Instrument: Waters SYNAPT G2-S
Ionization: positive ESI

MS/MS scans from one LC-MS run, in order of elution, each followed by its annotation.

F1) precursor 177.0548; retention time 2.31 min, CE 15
(103.053, 27) (C8H7+ (C2H2O3 lost))
(104.058, 13)
(117.034, 56) (C8H5O+ (C2H4O2 lost))
(118.043, 12)
(122.036, 16)
(124.051, 13)
(134.036, 20)
(134.061, 22)
(136.053, 68)
(137.059, 100)
(138.062, 24)
(149.059, 15) (C9H9O2+ (CO lost))
(164.046, 47)
(177.053, 11) (precursor)
Which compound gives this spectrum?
Ion formula C10H9O3+; adduct and structure open. (p = 1.00)

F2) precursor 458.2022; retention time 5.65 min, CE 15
(123.081, 7) (C8H11O+)
(151.076, 100) (C9H11O2+)
(152.080, 10)
(175.077, 2)
(203.107, 5) (C13H15O2+)
(229.123, 8) (C15H17O2+)
(247.133, 19) (C15H19O3+)
(248.137, 5)
(303.091, 3)
Identity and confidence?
Ion C21H32NO10+, likely [M+NH4]+ of C21H28O10; structure open. Class: Organooxygen compounds. (p = 0.98).
Chance of each structure for C21H28O10 [M+NH4]+: gamma-CEHC glucuronide, Cc1c(OC2OC(C(=O)O)C(O)C(O)C2O)cc2c(c1C)OC(C)(CCC(=O)O)CC2, p=0.45 | not listed, p=0.55

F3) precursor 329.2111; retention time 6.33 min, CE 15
(115.056, 43) (C9H7+)
(119.085, 38) (C9H11+)
(129.070, 40) (C10H9+)
(131.086, 60) (C10H11+ (C11H18O3 lost))
(141.069, 39) (C11H9+ (C10H20O3 lost))
(145.099, 46)
(145.104, 41)
(157.102, 62) (C12H13+ (C9H16O3 lost))
(173.097, 50) (C12H13O+ (C9H16O2 lost))
(185.134, 46) (C14H17+ (C7H12O3 lost))
(197.132, 41) (C15H17+ (C6H12O3 lost))
(199.112, 58) (C14H15O+ (C7H14O2 lost))
(225.166, 54)
(329.210, 100) (precursor)
Identity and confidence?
Ion formula C21H29O3+; adduct and structure open. (p = 0.97).
Chance of each structure: CC12CCCC=C1CCC1C2C(=O)CC2(C)C1CCC2(O)C(=O)CO as [M+H-H2O]+, p=0.13 | CC12CCC(=O)C=C1CCC1C2CCC2(C)C1CCC21OCC1=O as [M+H]+, p=0.07 | 11beta,17alpha,21-Trihydroxypregnenolone, CC12CCC(O)CC1=CCC1C2C(O)CC2(C)C1CCC2(O)C(=O)CO as [M+H-2H2O]+, p=0.04 | not listed, p=0.76

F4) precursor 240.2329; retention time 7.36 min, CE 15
(109.102, 2) (C8H13+ (C7H17NO lost))
(123.118, 1) (C9H15+ (C6H15NO lost))
(165.166, 1)
(181.939, 1)
(183.175, 1) (C12H23O+ (C3H7N lost))
(240.232, 100) (precursor)
Which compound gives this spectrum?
Ion formula C15H30NO+; adduct and structure open. May be an in-source fragment. (p = 1.00)

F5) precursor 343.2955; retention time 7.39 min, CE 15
(119.087, 2)
(240.233, 100) (C15H30NO+ (C4H9NO2 lost))
(241.236, 16)
What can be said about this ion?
Ion formula C19H39N2O3+; adduct and structure open. Class: Carboxylic acids and derivatives. (p = 1.00)

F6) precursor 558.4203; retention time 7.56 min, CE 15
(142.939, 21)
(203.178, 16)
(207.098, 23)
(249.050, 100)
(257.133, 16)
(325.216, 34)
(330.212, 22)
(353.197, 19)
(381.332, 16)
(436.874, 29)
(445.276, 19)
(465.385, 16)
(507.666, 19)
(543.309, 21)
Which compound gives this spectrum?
Not annotated.

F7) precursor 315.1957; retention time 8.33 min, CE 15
(117.071, 7) (C9H9+ (C11H18O3 lost))
(129.071, 10) (C10H9+ (C10H18O3 lost))
(131.086, 5) (C10H11+ (C10H16O3 lost))
(145.066, 9) (C10H9O+ (C10H18O2 lost))
(147.082, 8) (C10H11O+ (C10H16O2 lost))
(157.065, 7) (C11H9O+ (C9H18O2 lost))
(171.081, 17) (C12H11O+ (C8H16O2 lost))
(187.112, 100) (C13H15O+ (C7H12O2 lost))
(188.115, 16)
(199.112, 6) (C14H15O+ (C6H12O2 lost))
(213.128, 12) (C15H17O+ (C5H10O2 lost))
(227.144, 6) (C16H19O+ (C4H8O2 lost))
(269.191, 5) (C19H25O+ (CH2O2 lost))
(315.195, 12) (precursor)
Which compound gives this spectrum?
[M+H]+, C20H26O3, CC(C)c1ccc2c(c1)C(=O)CC1C(C)(C(=O)O)CCCC21C, 1,4a-dimethyl-9-oxo-7-propan-2-yl-3,4,10,10a-tetrahydro-2H-phenanthrene-1-carboxylic acid [level 2]

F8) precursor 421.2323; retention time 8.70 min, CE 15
(146.982, 9) (C2H5NaO4P+)
(203.045, 2) (C6H13NaO4P+)
(221.055, 7) (C6H15NaO5P+)
(241.177, 1) (C12H26NaO3+ (C6H13O4P lost))
(319.926, 1)
(321.144, 29) (C12H27NaO6P+ (C6H12O lost))
(322.146, 4)
(421.233, 100) (precursor)
Identity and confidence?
Ion C18H39NaO7P+, likely [M+Na]+ of C18H39O7P; structure open. Class: Organic phosphoric acids and derivatives. (p = 0.99).
Chance of each structure for C18H39O7P [M+Na]+: Tri(butoxyethyl)phosphate, CCCCOCCOP(=O)(OCCOCCCC)OCCOCCCC, p=0.17 | not listed, p=0.83
